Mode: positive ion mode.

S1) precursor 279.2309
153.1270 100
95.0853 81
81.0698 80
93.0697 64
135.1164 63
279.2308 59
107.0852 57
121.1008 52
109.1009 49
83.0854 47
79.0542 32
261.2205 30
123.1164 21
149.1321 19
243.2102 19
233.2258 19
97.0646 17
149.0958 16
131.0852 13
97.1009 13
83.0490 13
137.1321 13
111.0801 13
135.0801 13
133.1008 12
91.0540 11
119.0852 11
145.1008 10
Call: Ion formula C18H31O2+; adduct and structure open. Class: Fatty Acyls. RT = 335 s.
Fragment ions: m/z 279.2308 precursor | m/z 261.2205 C18H29O+ loss of H2O | m/z 243.2102 C18H27+ loss of 2 H2O | m/z 233.2258 C17H29+ loss of CH2O2 | m/z 153.1270 C10H17O+ | m/z 149.1321 C11H17+ | m/z 149.0958 C10H13O+ | m/z 145.1008 C11H13+ | m/z 137.1321 C10H17+ | m/z 135.1164 C10H15+ | m/z 135.0801 C9H11O+ | m/z 133.1008 C10H13+ | m/z 131.0852 C10H11+ | m/z 123.1164 C9H15+ | m/z 121.1008 C9H13+ | m/z 119.0852 C9H11+ | m/z 111.0801 C7H11O+ | m/z 109.1009 C8H13+ | m/z 107.0852 C8H11+ | m/z 97.1009 C7H13+ | m/z 97.0646 C6H9O+ | m/z 95.0853 C7H11+ | m/z 93.0697 C7H9+ | m/z 91.0540 C7H7+ | m/z 83.0854 C6H11+ | m/z 83.0490 C5H7O+ | m/z 81.0698 C6H9+ | m/z 79.0542 C6H7+

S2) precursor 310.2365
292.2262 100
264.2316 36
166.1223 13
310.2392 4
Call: C18H32NO3+; most likely C18H31NO3 as [M+H]+. No structure assigned. RT = 333 s.
Fragment ions: m/z 310.2392 precursor | m/z 292.2262 C18H30NO2+ loss of H2O | m/z 264.2316 C17H30NO+ loss of CH2O2 | m/z 166.1223 C10H16NO+

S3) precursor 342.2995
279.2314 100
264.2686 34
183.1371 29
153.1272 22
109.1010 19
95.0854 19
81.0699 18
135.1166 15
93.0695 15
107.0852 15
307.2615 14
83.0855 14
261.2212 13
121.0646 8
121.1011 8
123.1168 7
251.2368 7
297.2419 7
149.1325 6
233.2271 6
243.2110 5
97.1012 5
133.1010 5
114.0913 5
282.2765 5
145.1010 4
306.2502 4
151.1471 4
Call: Ion formula C20H40NO3+; adduct and structure open. RT = 334 s.
Fragment ions: m/z 307.2615 C20H35O2+ loss of H2O + NH3 | m/z 297.2419 C18H33O3+ loss of C2H7N | m/z 279.2314 C18H31O2+ loss of C2H9NO | m/z 264.2686 C18H34N+ loss of C2H6O3 | m/z 261.2212 C18H29O+ loss of C2H11NO2 | m/z 251.2368 C17H31O+ loss of C3H9NO2 | m/z 243.2110 C18H27+ loss of C2H13NO3 | m/z 233.2271 C17H29+ | m/z 183.1371 C11H19O2+ | m/z 153.1272 C10H17O+ | m/z 151.1471 C11H19+ | m/z 149.1325 C11H17+ | m/z 145.1010 C11H13+ | m/z 135.1166 C10H15+ | m/z 133.1010 C10H13+ | m/z 123.1168 C9H15+ | m/z 121.1011 C9H13+ | m/z 121.0646 C8H9O+ | m/z 109.1010 C8H13+ | m/z 107.0852 C8H11+ | m/z 97.1012 C7H13+ | m/z 95.0854 C7H11+ | m/z 93.0695 C7H9+ | m/z 83.0855 C6H11+ | m/z 81.0699 C6H9+

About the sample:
Organism or sample type: Homo sapiens
Acquired on: Q Exactive
Sample metadata: clinical group: no disease reported; extract: methanol-water (1:1); material: tooth powder; method: C18 reverse phase, ESI positive, Q Exactive
Dataset: phase2 1000 teeth
Repository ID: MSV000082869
